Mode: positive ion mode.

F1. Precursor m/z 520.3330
87.044  103 (C4H7O2+)
89.060  1000 (C4H9O2+ (*CCOCCO))
133.086  570 (C6H13O3+ (*CCOCCOCCO))
177.112  176 (C8H17O4+ (*CCOCCOCCOCCO))
undecaethylene glycol, C22H46O12, [M+NH4]+, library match (level 2). SMILES OCCOCCOCCOCCOCCOCCOCCOCCOCCOCCOCCO. Belongs to Organooxygen compounds. Retention time: 2.9 min.

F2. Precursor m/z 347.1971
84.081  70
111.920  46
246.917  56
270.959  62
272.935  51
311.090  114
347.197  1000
Not annotated. Retention time: 2.8 min.

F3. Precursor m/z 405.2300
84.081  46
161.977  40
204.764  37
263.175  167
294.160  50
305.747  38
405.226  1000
No confident match or formula. Retention time: 3.0 min.

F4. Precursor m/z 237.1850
69.070  72 (C5H9+)
81.070  274 (C6H9+)
93.070  75 (C7H9+)
95.086  1000 (C7H11+)
107.085  227 (C8H11+)
109.101  601 (C8H13+)
121.101  340 (C9H13+)
123.117  406 (C9H15+)
137.132  108 (C10H17+)
163.112  112 (C11H15O+ loss of C4H10O)
177.163  146 (C13H21+ loss of C2H4O2)
185.036  72
215.225  74
237.185  638 (C15H25O2+ precursor)
Composition C15H25O2+; not identified further. Estimated probability 1.00. Retention time: 3.5 min.

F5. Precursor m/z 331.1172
85.065  59 (C5H9O+)
105.070  54 (C8H9+)
209.177  46
221.097  83 (C16H13O+)
225.091  193 (C15H13O2+)
249.091  239 (C17H13O2+ loss of CH6O4)
253.086  190 (C16H13O3+ loss of C2H6O3)
267.101  542 (C17H15O3+ loss of CH2O2 + H2O)
268.098  42
277.086  89 (C18H13O3+ loss of 3 H2O)
279.984  47
295.096  1000 (C18H15O4+ loss of 2 H2O)
296.097  75
331.120  55 (C18H19O6+ precursor)
C18H19O6+; most likely C18H18O6 as [M+H]+. No structure assigned. Estimated probability 0.90. Retention time: 3.4 min.
Possible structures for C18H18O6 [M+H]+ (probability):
- O=C(O)CCc1ccc(O)c(-c2cc(CCC(=O)O)ccc2O)c1, p=26%
- O=C(O)CCc1ccc(Oc2cc(CCC(=O)O)ccc2O)cc1, p=8%
- not listed, p=66%

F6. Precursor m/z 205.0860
145.065  1000 (C10H9O+ loss of C2H4O2)
146.068  50
159.080  191 (C11H11O+ loss of CH2O2)
187.075  266 (C12H11O2+ loss of H2O)
205.086  351 (C12H13O3+ precursor)
Composition C12H13O3+; not identified further. Estimated probability 1.00. Retention time: 3.3 min.

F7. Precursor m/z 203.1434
105.070  21
119.086  531 (C9H11+ loss of C5H8O)
120.089  31
133.065  46 (C9H9O+ loss of C5H10)
133.101  24
145.101  26
157.101  40 (C12H13+ loss of C2H6O)
159.117  1000 (C12H15+ loss of C2H4O)
160.120  78
175.148  20
185.132  67 (C14H17+ loss of H2O)
203.143  347 (C14H19O+ precursor)
Composition C14H19O+; not identified further. Estimated probability 0.99. Retention time: 2.9 min.

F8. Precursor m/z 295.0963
107.049  12
207.080  18 (C15H11O+ loss of C3H4O3)
211.075  19 (C14H11O2+ loss of C4H4O2)
221.096  94 (C16H13O+ loss of C2H2O3)
225.091  128 (C15H13O2+ loss of C3H2O2)
239.106  19 (C16H15O2+ loss of C2O2)
249.091  170 (C17H13O2+ loss of CH2O2)
250.094  17
253.086  156 (C16H13O3+ loss of C2H2O)
254.089  11
267.101  318 (C17H15O3+ loss of CO)
268.105  27
277.086  76 (C18H13O3+ loss of H2O)
295.096  1000 (C18H15O4+ precursor)
Composition C18H15O4+; not identified further. Estimated probability 1.00. Retention time: 3.4 min.

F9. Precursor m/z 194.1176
55.055  69 (C4H7+)
58.066  131 (C3H8N+)
71.952  112
97.101  64 (C7H13+ loss of C4H3NO2)
98.060  77 (C5H8NO+ loss of C6H8O)
111.968  47
112.978  24
121.101  21 (C9H13+ loss of C2H3NO2)
124.112  61 (C8H14N+ loss of C3H2O2)
135.044  478 (C8H7O2+ loss of C3H9N)
138.128  135 (C9H16N+ loss of C2O2)
152.107  57 (C9H14NO+ loss of C2H2O)
166.122  112 (C10H16NO+ loss of CO)
194.117  1000 (C11H16NO2+ precursor)
Composition C11H16NO2+; not identified further. Estimated probability 0.98. Retention time: 3.0 min.
Possible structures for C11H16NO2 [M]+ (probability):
- (4-carboxyphenyl)methyl-trimethylazanium, C[N+](C)(C)Cc1ccc(C(=O)O)cc1, p=18%
- (3-carboxyphenyl)methyl-trimethylazanium, C[N+](C)(C)Cc1cccc(C(=O)O)c1, p=13%
- not listed, p=69%

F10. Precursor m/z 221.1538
93.070  133 (C7H9+)
95.085  96 (C7H11+)
105.070  180 (C8H9+)
107.086  177 (C8H11+)
119.085  335 (C9H11+)
121.101  245 (C9H13+)
133.101  226 (C10H13+ loss of C4H8O2)
147.117  98 (C11H15+ loss of C3H6O2)
159.117  197 (C12H15+ loss of C2H6O2)
161.132  1000 (C12H17+ loss of C2H4O2)
175.148  348 (C13H19+ loss of CH2O2)
185.132  153 (C14H17+ loss of 2 H2O)
203.143  261 (C14H19O+ loss of H2O)
221.154  398 (C14H21O2+ precursor)
Composition C14H21O2+; not identified further. Estimated probability 1.00. Retention time: 3.0 min.

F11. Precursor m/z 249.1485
81.070  141 (C6H9+)
105.070  207 (C8H9+)
107.085  261 (C8H11+)
119.085  273 (C9H11+)
145.101  240 (C11H13+)
161.133  261 (C12H17+ loss of C3H4O3)
163.112  231 (C11H15O+ loss of C4H6O2)
185.132  201 (C14H17+ loss of CH2O2 + H2O)
187.148  130 (C14H19+ loss of CH2O3)
189.127  780 (C13H17O+ loss of C2H4O2)
203.142  600 (C14H19O+ loss of CH2O2)
221.153  212 (C14H21O2+ loss of CO)
231.138  1000 (C15H19O2+ loss of H2O)
249.148  981 (C15H21O3+ precursor)
Composition C15H21O3+; not identified further. Class: Prenol lipids. Estimated probability 1.00. Retention time: 3.0 min.

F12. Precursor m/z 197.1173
69.034  198 (C4H5O+)
71.049  160 (C4H7O+)
83.049  361 (C5H7O+)
95.049  92 (C6H7O+)
109.065  186 (C7H9O+ loss of C4H8O2)
109.101  249 (C8H13+ loss of C3H4O3)
113.060  1000 (C6H9O2+ loss of C5H8O)
113.964  203
131.975  76
137.096  569 (C9H13O+ loss of C2H4O2)
141.055  127 (C7H9O3+ loss of C4H8)
151.112  103 (C10H15O+ loss of CH2O2)
179.107  257 (C11H15O2+ loss of H2O)
197.117  503 (C11H17O3+ precursor)
Composition C11H17O3+; not identified further. Estimated probability 0.99. Retention time: 3.0 min.

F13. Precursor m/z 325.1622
263.161  1000 (C14H24NaO3+ loss of CH2O3)
264.165  111
307.151  225 (C15H24NaO5+ loss of H2O)
308.090  21
325.162  282 (C15H26NaO6+ precursor)
C15H26NaO6+; most likely C15H26O6 as [M+Na]+. No structure assigned. Estimated probability 0.99. Retention time: 2.9 min.

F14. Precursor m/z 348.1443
221.096  55 (C16H13O+)
225.091  68 (C15H13O2+)
249.092  103 (C17H13O2+ loss of CH9NO4)
253.086  59 (C16H13O3+ loss of C2H9NO3)
267.101  246 (C17H15O3+ loss of CH7NO3)
277.085  22
287.137  22
295.096  1000 (C18H15O4+ loss of 2 H2O + NH3)
296.098  110
313.107  78 (C18H17O5+ loss of H2O + NH3)
C18H22NO6+; most likely C18H18O6 as [M+NH4]+. No structure assigned. Estimated probability 0.96. Retention time: 3.4 min.
Possible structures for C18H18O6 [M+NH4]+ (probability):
- O=C(O)CCc1ccc(O)c(-c2cc(CCC(=O)O)ccc2O)c1, p=9%
- 2,2-bis(3-hydroxyphenyl)hexanedioic acid, O=C(O)CCCC(C(=O)O)(c1cccc(O)c1)c1cccc(O)c1, p=4%
- O=C(O)CCc1cccc(O)c1-c1c(O)cccc1CCC(=O)O (in silico), p=3%
- not listed, p=84%

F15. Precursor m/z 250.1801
55.055  130 (C4H7+)
101.060  169 (C5H9O2+)
107.049  45 (C7H7O+)
150.128  545 (C10H16N+)
151.130  27
205.905  30
250.180  1000 (C15H24NO2+ precursor)
Composition C15H24NO2+; not identified further. Estimated probability 1.00. Retention time: 3.1 min.

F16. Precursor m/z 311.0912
107.049  77 (C7H7O+)
210.068  52
211.074  82
219.081  48 (C16H11O+ loss of C2H4O4)
237.091  65 (C16H13O2+ loss of C2H2O3)
247.075  1000 (C17H11O2+ loss of CH2O2 + H2O)
248.078  103
249.090  45 (C17H13O2+ loss of CH2O3)
265.086  159 (C17H13O3+ loss of CH2O2)
293.081  20
311.091  937 (C18H15O5+ precursor)
C18H15O5+; most likely C18H14O5 as [M+H]+. No structure assigned. Estimated probability 0.97. Retention time: 3.2 min.

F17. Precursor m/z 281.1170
107.049  727 (C7H7O+)
108.052  36
133.065  200 (C9H9O+)
145.065  141 (C10H9O+)
159.080  18
161.060  167 (C10H9O2+)
187.075  302 (C12H11O2+ loss of C6H6O)
188.078  17
221.096  19
235.111  29
239.107  71 (C16H15O2+ loss of C2H2O)
245.096  16
263.107  286 (C18H15O2+ loss of H2O)
281.117  1000 (C18H17O3+ precursor)
Composition C18H17O3+; not identified further. Estimated probability 1.00. Retention time: 3.3 min.

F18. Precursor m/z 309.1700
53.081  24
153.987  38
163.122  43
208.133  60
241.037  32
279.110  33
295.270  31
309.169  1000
Unassigned. Retention time: 2.9 min.

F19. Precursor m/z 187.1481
57.070  57 (C4H9+)
70.066  18
88.021  60
95.085  20
105.070  84 (C8H9+ loss of C6H10)
119.086  47 (C9H11+ loss of C5H8)
131.085  577 (C10H11+ loss of C4H8)
132.089  28
143.025  25
145.101  844 (C11H13+ loss of C3H6)
146.104  46
152.031  66
159.117  62 (C12H15+ loss of C2H4)
187.148  1000 (C14H19+ precursor)
Composition C14H19+; not identified further. Estimated probability 1.00. Retention time: 3.0 min.

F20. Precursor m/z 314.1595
55.055  158 (C4H7+)
83.086  392 (C6H11+)
84.081  37
126.091  1000 (C7H12NO+)
196.133  54 (C11H18NO2+)
236.129  185 (C13H18NO3+ loss of C2H6O3)
250.144  60 (C14H20NO3+ loss of CH2O2 + H2O)
278.138  82 (C15H20NO4+ loss of 2 H2O)
296.149  134 (C15H22NO5+ loss of H2O)
314.161  56 (C15H24NO6+ precursor)
Composition C15H24NO6+; not identified further. Class: Carboxylic acids and derivatives. Estimated probability 0.97. Retention time: 3.3 min.

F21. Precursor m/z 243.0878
172.087  197 (C10H10N3+ loss of C2HNO2)
173.090  8
174.102  7
190.097  7
198.066  29 (C11H8N3O+ loss of CH3NO)
200.081  41 (C11H10N3O+ loss of HNCO)
216.077  169 (C11H10N3O2+ loss of HCN)
218.094  7
243.087  1000 (C12H11N4O2+ precursor)
Level 2: lumichrome | C12H10N4O2 | [M+H]+ | Cc1cc2nc3nc(O)nc(O)c3nc2cc1C. Belongs to Organoheterocyclic compounds > Pteridines and derivatives. Retention time: 3.2 min.

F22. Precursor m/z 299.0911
107.049  1000 (C7H7O+)
108.053  32
123.044  34
161.059  69 (C10H9O2+)
183.080  28
193.050  33
225.092  21
235.076  23
239.070  202 (C15H11O3+ loss of C2H4O2)
253.086  206 (C16H13O3+ loss of CH2O2)
281.081  111 (C17H13O4+ loss of H2O)
299.094  25 (C17H15O5+ precursor)
Composition C17H15O5+; not identified further. Estimated probability 1.00. Retention time: 3.5 min.

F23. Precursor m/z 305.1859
95.086  78 (C7H11+)
108.081  66 (C7H10N+)
120.081  32
124.076  70 (C7H10NO+)
138.091  136 (C8H12NO+)
166.086  225 (C9H12NO2+)
168.103  47 (C9H14NO2+)
180.102  1000 (C10H14NO2+)
181.105  74
245.165  140 (C15H21N2O+ loss of C2H4O2)
305.185  80 (C17H25N2O3+ precursor)
Composition C17H25N2O3+; not identified further. Estimated probability 0.98. Retention time: 3.4 min.

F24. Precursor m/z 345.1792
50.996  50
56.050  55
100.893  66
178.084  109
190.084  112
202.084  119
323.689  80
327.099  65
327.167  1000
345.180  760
Unassigned. Retention time: 3.4 min.

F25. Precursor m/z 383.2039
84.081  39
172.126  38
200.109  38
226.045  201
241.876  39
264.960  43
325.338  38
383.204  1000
Unknown. Retention time: 3.5 min.

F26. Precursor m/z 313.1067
207.080  44 (C15H11O+)
211.075  61 (C14H11O2+)
221.097  96 (C16H13O+ loss of C2H4O4)
225.091  341 (C15H13O2+ loss of C3H4O3)
239.107  47 (C16H15O2+ loss of C2H2O3)
249.091  189 (C17H13O2+ loss of CH2O2 + H2O)
253.086  781 (C16H13O3+ loss of C2H4O2)
254.090  89
267.101  422 (C17H15O3+ loss of CH2O2)
271.097  63 (C16H15O4+ loss of C2H2O)
277.086  88 (C18H13O3+ loss of 2 H2O)
295.096  1000 (C18H15O4+ loss of H2O)
296.100  116
313.107  688 (C18H17O5+ precursor)
C18H17O5+; most likely C18H16O5 as [M+H]+. No structure assigned. Estimated probability 0.90. Retention time: 3.4 min.

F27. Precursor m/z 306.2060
55.055  40 (C4H7+)
70.065  21 (C4H8N+)
101.060  49 (C5H9O2+)
184.165  24
200.146  22
206.154  256 (C13H20NO+)
215.813  26
220.132  31 (C13H18NO2+ loss of C5H10O)
222.113  41 (C12H16NO3+ loss of C6H12)
306.206  1000 (C18H28NO3+ precursor)
Composition C18H28NO3+; not identified further. Estimated probability 0.97. Retention time: 3.0 min.

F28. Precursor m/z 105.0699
53.039  60 (C4H5+ loss of C4H4)
58.066  56
60.045  17
64.928  25
79.054  264 (C6H7+ loss of C2H2)
95.049  20
97.008  17
103.054  170
105.070  1000 (C8H9+ precursor)
Composition C8H9+; not identified further. Estimated probability 1.00. Retention time: 3.0 min.

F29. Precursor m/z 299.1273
107.049  782 (C7H7O+ (*Cc1cccc(O)c1))
133.065  418 (C9H9O+)
145.065  252 (C10H9O+)
161.060  209 (C10H9O2+)
175.076  44
187.075  293 (C12H11O2+)
205.087  82 (C12H13O3+ loss of C6H6O)
239.107  105 (C16H15O2+ loss of C2H4O2)
253.088  43
263.106  974 (C18H15O2+ loss of 2 H2O)
264.110  85
281.117  1000 (C18H17O3+ loss of H2O)
282.121  106
299.128  131 (C18H19O4+ precursor)
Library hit: Enterolactone; C18H18O4; [M+H]+; O=C1OCC(Cc2cccc(O)c2)C1Cc1cccc(O)c1. Class: Lignans, neolignans and related compounds / Furanoid lignans. Retention time: 3.3 min.

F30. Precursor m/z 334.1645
50.898  25
107.049  278 (C7H7O+)
133.065  619 (C9H9O+)
145.065  83 (C10H9O+)
161.059  50 (C10H9O2+)
169.193  33
187.075  319 (C12H11O2+)
195.827  34
205.085  74 (C12H13O3+)
234.150  42
253.087  35
263.106  225 (C18H15O2+ loss of H9NO3)
281.117  1000 (C18H17O3+ loss of 2 H2O + NH3)
282.120  143
C18H24NO5+; most likely C18H20O5 as [M+NH4]+. No structure assigned. Estimated probability 0.97. Retention time: 3.3 min.

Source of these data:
Organism: Rattus norvegicus
MS platform: Q Exactive
Preparation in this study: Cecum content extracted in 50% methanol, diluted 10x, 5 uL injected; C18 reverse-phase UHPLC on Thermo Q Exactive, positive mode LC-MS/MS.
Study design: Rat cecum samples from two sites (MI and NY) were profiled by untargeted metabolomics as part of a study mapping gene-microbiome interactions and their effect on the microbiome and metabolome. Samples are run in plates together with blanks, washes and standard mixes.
Extract: 50% MeOH
Material: cecum
Setting: site MI
Method: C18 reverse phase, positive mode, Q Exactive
Project: CMI - SEED - Cecum Metabolomics
Keywords: rat, cecum, SEED, CMI
Accession: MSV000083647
